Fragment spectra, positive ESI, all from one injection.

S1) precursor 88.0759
55.0547 [7%]
58.0656 [5%] [C3H8N+ loss of CH2O]
59.0608 [4%]
60.0448 [3%]
70.0654 [100%] [C4H8N+ loss of H2O]
71.0494 [2%]
71.0687 [7%]
72.0446 [2%]
72.0810 [24%]
72.9373 [3%]
88.0757 [15%] [precursor]
Best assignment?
Ion C4H10NO+, likely [M+H]+ of C4H9NO; structure open. Eluted at 334 s.
Possible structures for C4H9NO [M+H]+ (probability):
  4-Aminobutanal, NCCCC=O: 0.13
  none of these: 0.87

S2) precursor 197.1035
70.0655 [10%] [C4H8N+ loss of C4H5N3O2]
72.0811 [12%] [C4H10N+ loss of C4H3N3O2]
74.0966 [6%]
85.0762 [10%] [C4H9N2+ loss of C4H4N2O2]
95.0604 [7%] [C5H7N2+ loss of C3H6N2O2]
96.0556 [10%] [C4H6N3+ loss of C4H7NO2]
97.0760 [6%] [C5H9N2+ loss of C3H4N2O2]
109.0761 [7%] [C6H9N2+ loss of C2H4N2O2]
110.0715 [13%] [C5H8N3+ loss of C3H5NO2]
111.0918 [19%] [C6H11N2+ loss of C2H2N2O2]
112.0871 [13%] [C5H10N3+ loss of C3H3NO2]
113.0823 [44%] [C4H9N4+ loss of C4H4O2]
113.1075 [9%] [C6H13N2+ loss of C2N2O2]
114.1030 [8%] [C5H12N3+ loss of C3HNO2]
137.0825 [72%] [C6H9N4+ loss of C2H4O2]
138.0682 [7%]
138.0860 [5%]
138.1044 [12%]
139.1250 [7%]
151.0998 [7%]
153.1153 [8%]
155.0928 [56%] [C6H11N4O+ loss of C2H2O]
155.1312 [6%]
179.0930 [100%] [C8H11N4O+ loss of H2O]
180.0989 [7%]
180.1497 [6%]
181.1477 [7%]
197.1041 [23%] [precursor]
Identity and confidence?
Ion C8H13N4O2+, likely [M+H]+ of C8H12N4O2; structure open. Eluted at 323 s.

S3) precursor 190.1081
67.0294 [20%] [C3H3N2+ loss of C6H9N3]
68.0504 [6%] [C4H6N+ loss of C5H6N4]
80.0497 [23%] [C5H6N+ loss of C4H6N4]
81.0449 [7%] [C4H5N2+ loss of C5H7N3]
83.0606 [10%] [C4H7N2+ loss of C5H5N3]
95.0606 [8%] [C5H7N2+ loss of C4H5N3]
107.0606 [12%] [C6H7N2+ loss of C3H5N3]
108.0558 [24%] [C5H6N3+ loss of C4H6N2]
109.0764 [16%] [C6H9N2+ loss of C3H3N3]
110.0717 [12%] [C5H8N3+ loss of C4H4N2]
111.0794 [8%]
113.9639 [10%]
121.9679 [23%]
122.0716 [15%] [C6H8N3+ loss of C3H4N2]
123.9661 [12%]
124.0871 [20%] [C6H10N3+ loss of C3H2N2]
134.0718 [6%] [C7H8N3+ loss of C2H4N2]
148.0890 [24%]
149.0823 [100%] [C7H9N4+ loss of C2H3N]
150.0677 [6%]
150.0915 [11%]
150.1045 [10%]
151.0999 [10%]
163.0979 [8%] [C8H11N4+ loss of HCN]
167.0091 [12%]
173.0825 [11%] [C9H9N4+ loss of NH3]
175.1007 [6%]
190.1119 [30%]
Identity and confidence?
The ion is C9H12N5+. Eluted at 321 s.

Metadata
Organism: Mus musculus
Mass spectrometer: Q-Exactive
Preparation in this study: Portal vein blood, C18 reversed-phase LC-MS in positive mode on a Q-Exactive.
Material: portal vein blood
Medium: high-fat diet
Method: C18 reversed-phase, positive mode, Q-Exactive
Genotype: LDLR knockout
Title: Mouse Blood Metabolites
